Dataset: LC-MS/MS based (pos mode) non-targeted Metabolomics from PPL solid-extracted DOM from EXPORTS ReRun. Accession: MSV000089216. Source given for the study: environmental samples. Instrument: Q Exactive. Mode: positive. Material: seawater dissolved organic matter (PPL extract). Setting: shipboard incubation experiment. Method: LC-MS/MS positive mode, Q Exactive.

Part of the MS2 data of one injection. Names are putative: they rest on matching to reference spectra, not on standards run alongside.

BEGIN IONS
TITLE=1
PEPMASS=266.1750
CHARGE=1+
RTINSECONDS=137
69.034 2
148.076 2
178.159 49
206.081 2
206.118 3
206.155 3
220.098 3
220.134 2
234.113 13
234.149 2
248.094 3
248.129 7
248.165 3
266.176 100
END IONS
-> Fragment formulas: 248.165 C15H22NO2+, 234.149 C14H20NO2+, 220.134 C13H18NO2+, 206.155 C13H20NO+, 206.118 C12H16NO2+, 178.159 C12H20N+. Composition C15H24NO3+; not identified further. Confidence 0.99.

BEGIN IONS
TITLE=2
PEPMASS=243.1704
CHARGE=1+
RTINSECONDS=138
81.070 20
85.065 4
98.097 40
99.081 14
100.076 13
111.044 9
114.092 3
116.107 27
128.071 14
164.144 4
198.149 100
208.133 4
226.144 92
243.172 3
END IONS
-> Fragments: 226.144 C12H20NO3+, 198.149 C11H20NO2+, 116.107 C6H14NO+, 99.081 C6H11O+, 98.097 C6H12N+, 81.070 C6H9+. Composition C12H23N2O3+; not identified further. Confidence 1.00.

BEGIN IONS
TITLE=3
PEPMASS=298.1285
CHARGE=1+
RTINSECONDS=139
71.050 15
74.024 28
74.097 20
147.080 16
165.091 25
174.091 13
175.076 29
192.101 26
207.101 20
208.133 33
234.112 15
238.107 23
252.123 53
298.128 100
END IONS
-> Main product ions: 252.123 C13H18NO4+, 208.133 C12H18NO2+. Ion C14H20NO6+, likely [M+H]+ of C14H19NO6; structure open. Confidence 0.94.

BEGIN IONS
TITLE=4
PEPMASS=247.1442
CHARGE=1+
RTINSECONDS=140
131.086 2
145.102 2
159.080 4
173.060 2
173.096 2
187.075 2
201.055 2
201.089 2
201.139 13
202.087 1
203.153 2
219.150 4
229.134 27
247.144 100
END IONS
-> Composition C14H19N2O2+; not identified further. Confidence 0.98.

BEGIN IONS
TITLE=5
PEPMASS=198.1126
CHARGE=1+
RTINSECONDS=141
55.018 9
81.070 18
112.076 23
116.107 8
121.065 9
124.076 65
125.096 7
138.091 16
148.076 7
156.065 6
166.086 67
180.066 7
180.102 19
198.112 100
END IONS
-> Peaks explained: 166.086 C9H12NO2+, 124.076 C7H10NO+, 112.076 C6H10NO+. Composition C10H16NO3+; not identified further. Confidence 1.00.

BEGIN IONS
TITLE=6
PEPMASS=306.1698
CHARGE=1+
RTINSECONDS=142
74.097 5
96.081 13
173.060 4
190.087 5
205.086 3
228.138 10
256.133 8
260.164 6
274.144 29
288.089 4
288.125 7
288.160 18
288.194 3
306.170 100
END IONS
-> Fragment formulas: 288.160 C17H22NO3+, 274.144 C16H20NO3+. Ion C17H24NO4+, likely [M+H]+ of C17H23NO4; structure open. Confidence 0.86.

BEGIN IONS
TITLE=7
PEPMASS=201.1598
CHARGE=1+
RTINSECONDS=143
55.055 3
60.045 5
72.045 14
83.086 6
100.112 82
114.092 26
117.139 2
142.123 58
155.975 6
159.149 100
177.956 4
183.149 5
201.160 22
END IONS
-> Assigned ions: 159.149 C8H19N2O+, 142.123 C8H16NO+, 100.112 C6H14N+, 83.086 C6H11+, 72.045 C3H6NO+, 60.045 C2H6NO+. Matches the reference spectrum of N,n'-diacetyl-1,6-diaminohexane. Formula C10H20N2O2, ion [M+H]+, structure CC(=O)NCCCCCCNC(C)=O.

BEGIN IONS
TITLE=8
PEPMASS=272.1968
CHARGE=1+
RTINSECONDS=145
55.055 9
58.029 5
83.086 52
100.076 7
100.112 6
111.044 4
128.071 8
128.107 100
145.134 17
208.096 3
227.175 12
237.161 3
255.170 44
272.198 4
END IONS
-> Peaks explained: 255.170 C13H23N2O3+, 227.175 C12H23N2O2+, 145.134 C7H17N2O+, 128.107 C7H14NO+, 83.086 C6H11+, 55.055 C4H7+. Composition C13H26N3O3+; not identified further. Likely class: Carboxylic acids and derivatives. Confidence 0.96.

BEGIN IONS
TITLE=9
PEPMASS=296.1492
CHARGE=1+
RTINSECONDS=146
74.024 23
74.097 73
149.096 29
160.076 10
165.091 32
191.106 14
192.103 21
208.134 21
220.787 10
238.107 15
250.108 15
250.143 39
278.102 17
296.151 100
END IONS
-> Fragments: 165.091 C10H13O2+, 149.096 C10H13O+, 74.097 C4H12N+, 74.024 C2H4NO2+. Ion C15H22NO5+, likely [M+H]+ of C15H21NO5; structure open. Confidence 0.94.

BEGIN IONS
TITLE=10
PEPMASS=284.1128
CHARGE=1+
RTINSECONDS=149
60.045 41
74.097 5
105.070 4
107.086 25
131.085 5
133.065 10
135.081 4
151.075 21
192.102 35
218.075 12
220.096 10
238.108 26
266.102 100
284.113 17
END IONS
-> Main product ions: 266.102 C13H16NO5+, 192.102 C11H14NO2+, 60.045 C2H6NO+. Ion C13H18NO6+, likely [M+H]+ of C13H17NO6; structure open. Confidence 0.92.

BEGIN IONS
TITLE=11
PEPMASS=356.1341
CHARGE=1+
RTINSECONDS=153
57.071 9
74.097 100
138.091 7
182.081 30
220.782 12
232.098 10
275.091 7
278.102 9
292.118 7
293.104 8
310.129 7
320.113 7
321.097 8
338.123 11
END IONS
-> Fragments: 338.123 C16H20NO7+, 182.081 C9H12NO3+, 74.097 C4H12N+. Ion C16H22NO8+, likely [M+H]+ of C16H21NO8; structure open. Confidence 0.79.

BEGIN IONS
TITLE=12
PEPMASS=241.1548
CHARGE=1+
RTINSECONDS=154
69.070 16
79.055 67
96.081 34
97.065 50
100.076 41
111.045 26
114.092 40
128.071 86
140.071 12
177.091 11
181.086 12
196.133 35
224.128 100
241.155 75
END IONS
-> Peaks explained: 224.128 C12H18NO3+, 128.071 C6H10NO2+, 97.065 C6H9O+, 79.055 C6H7+. Composition C12H21N2O3+; not identified further. Confidence 0.97.

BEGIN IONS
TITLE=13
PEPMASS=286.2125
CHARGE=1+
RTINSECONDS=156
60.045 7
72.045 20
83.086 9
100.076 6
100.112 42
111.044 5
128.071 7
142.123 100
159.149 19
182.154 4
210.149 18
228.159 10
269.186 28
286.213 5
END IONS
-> Peaks explained: 142.123 C8H16NO+, 100.112 C6H14N+. Composition C14H28N3O3+; not identified further. Confidence 0.98.

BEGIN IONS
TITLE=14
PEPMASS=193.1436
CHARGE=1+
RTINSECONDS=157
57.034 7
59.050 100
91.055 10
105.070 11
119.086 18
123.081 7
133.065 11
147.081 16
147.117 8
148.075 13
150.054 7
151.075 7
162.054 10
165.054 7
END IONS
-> Peaks explained: 105.070 C8H9+, 59.050 C3H7O+. Ion C9H21O4+, likely [M+H]+ of C9H20O4; structure open. Confidence 0.94.
Ranked candidates for C9H20O4 [M+H]+: 2-[2-(2-hydroxypropoxy)propoxy]propan-1-ol, CC(O)COC(C)COC(C)CO (33%); 3-[3-(3-hydroxypropoxy)propoxy]propan-1-ol, OCCCOCCCOCCCO (7%); none of these (60%)

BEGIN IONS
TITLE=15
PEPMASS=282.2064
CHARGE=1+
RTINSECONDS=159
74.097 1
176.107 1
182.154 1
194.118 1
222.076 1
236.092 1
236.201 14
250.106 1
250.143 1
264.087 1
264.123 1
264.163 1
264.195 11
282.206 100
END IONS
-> Composition C16H28NO3+; not identified further. Confidence 0.99.

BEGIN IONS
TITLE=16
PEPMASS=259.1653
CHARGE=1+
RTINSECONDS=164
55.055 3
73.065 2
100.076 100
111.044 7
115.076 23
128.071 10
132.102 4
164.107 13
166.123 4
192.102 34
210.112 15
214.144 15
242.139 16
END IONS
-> Peaks explained: 192.102 C11H14NO2+, 115.076 C6H11O2+, 100.076 C5H10NO+. Ion C12H23N2O4+, likely [M+H]+ of C12H22N2O4; structure open. Confidence 0.81.

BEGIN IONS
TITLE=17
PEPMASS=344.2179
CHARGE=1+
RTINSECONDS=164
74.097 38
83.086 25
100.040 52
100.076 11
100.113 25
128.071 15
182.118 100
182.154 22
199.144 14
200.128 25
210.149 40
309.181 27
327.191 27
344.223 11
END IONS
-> Peaks explained: 210.149 C12H20NO2+, 182.118 C10H16NO2+, 100.040 C4H6NO2+, 74.097 C4H12N+. Ion C16H30N3O5+, likely [M+H]+ of C16H29N3O5; structure open. Confidence 0.94.

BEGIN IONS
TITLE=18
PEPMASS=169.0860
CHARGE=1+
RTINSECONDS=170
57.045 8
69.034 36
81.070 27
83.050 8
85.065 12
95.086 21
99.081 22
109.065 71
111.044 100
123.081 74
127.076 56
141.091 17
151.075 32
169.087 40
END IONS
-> Main product ions: 123.081 C8H11O+, 111.044 C6H7O2+. Composition C9H13O3+; not identified further. Confidence 1.00.
Ranked candidates for C9H12O3 [M+H]+: 3-methyl-2-(3-oxobutyl)-2H-furan-5-one, CC(=O)CCC1OC(=O)C=C1C (18%); Epoxyoxophorone, CC1(C)CC(=O)C2OC2(C)C1=O (4%); 2-(3-oxobutyl)cyclopentane-1,3-dione, CC(=O)CCC1C(=O)CCC1=O (3%); CC(=O)CCC1=C(C)COC1=O (in silico) (3%); none of these (72%)

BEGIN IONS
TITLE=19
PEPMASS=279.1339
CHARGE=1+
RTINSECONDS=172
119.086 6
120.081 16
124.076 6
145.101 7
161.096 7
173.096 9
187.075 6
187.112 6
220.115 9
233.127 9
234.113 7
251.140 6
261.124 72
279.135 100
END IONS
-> Ion formula probably C14H19N2O4+. Confidence 0.82.

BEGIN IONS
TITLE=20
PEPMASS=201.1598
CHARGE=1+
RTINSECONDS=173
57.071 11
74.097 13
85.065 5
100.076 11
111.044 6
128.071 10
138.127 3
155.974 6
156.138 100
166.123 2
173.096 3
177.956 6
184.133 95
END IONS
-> Peaks explained: 184.133 C10H18NO2+, 156.138 C9H18NO+. Composition C10H21N2O2+; not identified further. Confidence 1.00.
